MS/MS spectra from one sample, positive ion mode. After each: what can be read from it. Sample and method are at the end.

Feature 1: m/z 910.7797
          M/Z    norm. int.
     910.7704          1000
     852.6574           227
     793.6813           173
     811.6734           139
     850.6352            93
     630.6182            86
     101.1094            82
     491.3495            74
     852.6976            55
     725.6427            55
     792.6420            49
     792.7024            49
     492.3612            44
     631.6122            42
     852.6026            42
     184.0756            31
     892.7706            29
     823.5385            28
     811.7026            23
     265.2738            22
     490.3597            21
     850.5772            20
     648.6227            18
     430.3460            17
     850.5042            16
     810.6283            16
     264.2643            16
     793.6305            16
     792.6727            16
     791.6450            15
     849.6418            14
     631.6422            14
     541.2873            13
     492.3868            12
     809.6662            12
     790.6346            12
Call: Unassigned. It comes off at 478 s.

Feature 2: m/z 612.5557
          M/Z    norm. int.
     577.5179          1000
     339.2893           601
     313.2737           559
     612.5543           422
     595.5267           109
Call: [M+NH4]+ of DG 16:0_18:1, C37H70O5 (rule-based lipid annotation). It comes off at 478 s.
Peak assignments: 612.5543 precursor; 595.5267 C37H71O5+; 577.5179 C37H69O4+; 339.2893 C21H39O3+; 313.2737 C19H37O3+

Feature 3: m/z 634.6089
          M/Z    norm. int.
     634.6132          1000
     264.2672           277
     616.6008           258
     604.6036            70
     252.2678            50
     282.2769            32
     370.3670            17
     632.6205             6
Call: Head-group and chain ions give ceramide: Cer 18:1;O2/23:1, C41H79NO3, [M+H]+. It comes off at 481 s.
Peak assignments: 634.6132 precursor; 616.6008 C41H78NO2+; 604.6036 C40H78NO2+; 370.3670 C23H48NO2+; 282.2769 C18H36NO+; 264.2672 C18H34N+; 252.2678 C17H34N+

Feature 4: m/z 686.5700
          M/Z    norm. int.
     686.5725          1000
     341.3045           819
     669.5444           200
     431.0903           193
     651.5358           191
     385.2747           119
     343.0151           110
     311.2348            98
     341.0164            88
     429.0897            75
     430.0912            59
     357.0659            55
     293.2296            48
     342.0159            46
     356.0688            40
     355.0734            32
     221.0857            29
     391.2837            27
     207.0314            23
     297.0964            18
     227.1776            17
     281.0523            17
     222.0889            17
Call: [M+NH4]+ of DG 18:0_22:6, C43H72O5 (rule-based lipid annotation). Double-bond positions are not determined. It comes off at 482 s.
Peak assignments: 686.5725 precursor; 669.5444 C43H73O5+; 651.5358 C43H71O4+; 385.2747 C25H37O3+; 341.3045 C21H41O3+; 311.2348 C22H31O+

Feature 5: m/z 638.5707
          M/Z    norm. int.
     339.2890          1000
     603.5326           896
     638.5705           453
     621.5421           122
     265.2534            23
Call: [M+NH4]+ of DG 18:1_18:1, C39H72O5 (rule-based lipid annotation). It comes off at 484 s.
Peak assignments: 638.5705 precursor; 621.5421 C39H73O5+; 603.5326 C39H71O4+; 339.2890 C21H39O3+

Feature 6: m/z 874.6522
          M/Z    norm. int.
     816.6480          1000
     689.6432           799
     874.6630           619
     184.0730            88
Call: C48H93NO10P+; most likely C48H92NO10P as [M+H]+. No structure assigned. It comes off at 485 s.
Peak assignments: 816.6480 C46H91NO8P+; 689.6432 C45H85O4+; 184.0730 C5H15NO4P+

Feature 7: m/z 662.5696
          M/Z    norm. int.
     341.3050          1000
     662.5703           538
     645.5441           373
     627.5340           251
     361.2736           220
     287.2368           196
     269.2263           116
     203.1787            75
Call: Lipid: DG 18:0_20:4 (C41H72O5, [M+NH4]+). Chain lengths come from the fragments; sn-positions and double-bond positions are open. It comes off at 486 s.
Peak assignments: 662.5703 precursor; 645.5441 C41H73O5+; 627.5340 C41H71O4+; 361.2736 C23H37O3+; 341.3050 C21H41O3+; 287.2368 C20H31O+; 269.2263 C20H29+; 203.1787 C15H23+

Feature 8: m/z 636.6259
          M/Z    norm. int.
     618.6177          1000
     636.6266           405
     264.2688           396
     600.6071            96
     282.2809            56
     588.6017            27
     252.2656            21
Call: ceramide; Cer 18:1;O2/23:0; C41H81NO3; [M+H]+. It comes off at 491 s.
Peak assignments: 636.6266 precursor; 618.6177 C41H80NO2+; 600.6071 C41H78NO+; 264.2688 C18H34N+

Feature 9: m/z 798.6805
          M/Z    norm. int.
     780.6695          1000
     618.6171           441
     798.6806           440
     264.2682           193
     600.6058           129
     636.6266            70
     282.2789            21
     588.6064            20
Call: C47H92NO8+; most likely C47H91NO8 as [M+H]+. No structure assigned. Class: Sphingolipids. It comes off at 492 s.
Peak assignments: 798.6806 precursor; 780.6695 C47H90NO7+; 636.6266 C41H82NO3+; 618.6171 C41H80NO2+; 600.6058 C41H78NO+; 264.2682 C18H34N+

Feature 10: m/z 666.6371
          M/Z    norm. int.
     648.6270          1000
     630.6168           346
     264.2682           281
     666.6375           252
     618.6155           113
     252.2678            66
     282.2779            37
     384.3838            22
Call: Lipid Cer 42:1;O3 (C42H83NO4, [M+H]+); chains and positions are not fixed. It comes off at 494 s.
Peak assignments: 666.6375 precursor; 648.6270 C42H82NO3+; 630.6168 C42H80NO2+; 618.6155 C41H80NO2+; 264.2682 C18H34N+; 252.2678 C17H34N+

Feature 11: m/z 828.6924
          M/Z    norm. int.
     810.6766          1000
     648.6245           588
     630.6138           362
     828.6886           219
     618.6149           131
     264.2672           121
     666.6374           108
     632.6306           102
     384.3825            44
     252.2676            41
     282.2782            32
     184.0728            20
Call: C48H94NO9+; most likely C48H93NO9 as [M+H]+. No structure assigned. It comes off at 495 s.
Peak assignments: 828.6886 precursor; 810.6766 C48H92NO8+; 666.6374 C42H84NO4+; 648.6245 C42H82NO3+; 632.6306 C42H82NO2+; 630.6138 C42H80NO2+; 618.6149 C41H80NO2+; 384.3825 C24H50NO2+; 264.2672 C18H34N+; 252.2676 C17H34N+

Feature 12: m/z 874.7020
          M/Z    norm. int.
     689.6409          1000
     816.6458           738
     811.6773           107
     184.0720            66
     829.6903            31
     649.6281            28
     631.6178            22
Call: Unassigned. It comes off at 495 s.

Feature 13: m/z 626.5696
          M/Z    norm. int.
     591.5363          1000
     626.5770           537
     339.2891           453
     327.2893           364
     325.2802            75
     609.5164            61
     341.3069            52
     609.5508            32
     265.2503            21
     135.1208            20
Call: diacylglycerol; DG 17:0_18:1; C38H72O5; [M+NH4]+. It comes off at 496 s.
Peak assignments: 626.5770 precursor; 591.5363 C38H71O4+; 339.2891 C21H39O3+; 327.2893 C20H39O3+

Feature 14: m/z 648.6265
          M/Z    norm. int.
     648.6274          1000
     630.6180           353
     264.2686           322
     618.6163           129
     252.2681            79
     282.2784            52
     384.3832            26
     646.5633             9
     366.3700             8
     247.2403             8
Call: Fragments are those of a ceramide. Mass fits Cer 18:1;O2/24:1, C42H81NO3, as [M+H]+. Co-elutes with scan 10, which gives this ion as a fragment: possibly formed in the source. It comes off at 496 s.
Peak assignments: 648.6274 precursor; 630.6180 C42H80NO2+; 618.6163 C41H80NO2+; 384.3832 C24H50NO2+; 282.2784 C18H36NO+; 264.2686 C18H34N+; 252.2681 C17H34N+

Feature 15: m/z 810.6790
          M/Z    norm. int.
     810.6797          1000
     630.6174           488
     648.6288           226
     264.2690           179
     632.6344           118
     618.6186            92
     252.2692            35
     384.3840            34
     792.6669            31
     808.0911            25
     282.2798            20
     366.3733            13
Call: Level 3: HexCer 18:1;O2/24:1 | C48H91NO8 | [M+H]+. Double-bond positions are not determined. Possibly an in-source product of scan 11. It comes off at 497 s.
Peak assignments: 810.6797 precursor; 792.6669 C48H90NO7+; 648.6288 C42H82NO3+; 632.6344 C42H82NO2+; 630.6174 C42H80NO2+; 618.6186 C41H80NO2+; 384.3840 C24H50NO2+; 282.2798 C18H36NO+; 264.2690 C18H34N+; 252.2692 C17H34N+

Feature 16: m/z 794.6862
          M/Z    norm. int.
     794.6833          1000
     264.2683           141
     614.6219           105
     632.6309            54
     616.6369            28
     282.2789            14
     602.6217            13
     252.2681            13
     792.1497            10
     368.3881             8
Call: C48H92NO7+; most likely C48H93NO8 as [M+H-H2O]+. No structure assigned. It comes off at 501 s.
Peak assignments: 794.6833 precursor; 632.6309 C42H82NO2+; 616.6369 C42H82NO+; 614.6219 C42H80NO+; 602.6217 C41H80NO+; 368.3881 C24H50NO+; 282.2789 C18H36NO+; 264.2683 C18H34N+; 252.2681 C17H34N+

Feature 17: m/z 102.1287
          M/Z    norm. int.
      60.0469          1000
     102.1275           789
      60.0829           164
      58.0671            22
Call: No annotation. It comes off at 501 s.

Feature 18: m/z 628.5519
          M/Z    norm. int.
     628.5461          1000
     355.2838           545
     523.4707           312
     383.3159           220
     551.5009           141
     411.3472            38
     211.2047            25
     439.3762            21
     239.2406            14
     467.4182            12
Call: C37H74NO6+; most likely C37H70O6 as [M+NH4]+. No structure assigned. It comes off at 502 s.
Peak assignments: 628.5461 precursor; 551.5009 C35H67O4+; 523.4707 C33H63O4+; 411.3472 C25H47O4+; 383.3159 C23H43O4+; 355.2838 C21H39O4+; 211.2047 C14H27O+

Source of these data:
Organism: Mus musculus
Study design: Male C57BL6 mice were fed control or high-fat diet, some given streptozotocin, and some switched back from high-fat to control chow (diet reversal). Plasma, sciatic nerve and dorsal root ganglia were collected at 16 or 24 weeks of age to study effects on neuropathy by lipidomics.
Sample metadata: strain: C57BL/6; treatment: high-fat diet; material: sciatic nerve; time: 16 weeks of age
Data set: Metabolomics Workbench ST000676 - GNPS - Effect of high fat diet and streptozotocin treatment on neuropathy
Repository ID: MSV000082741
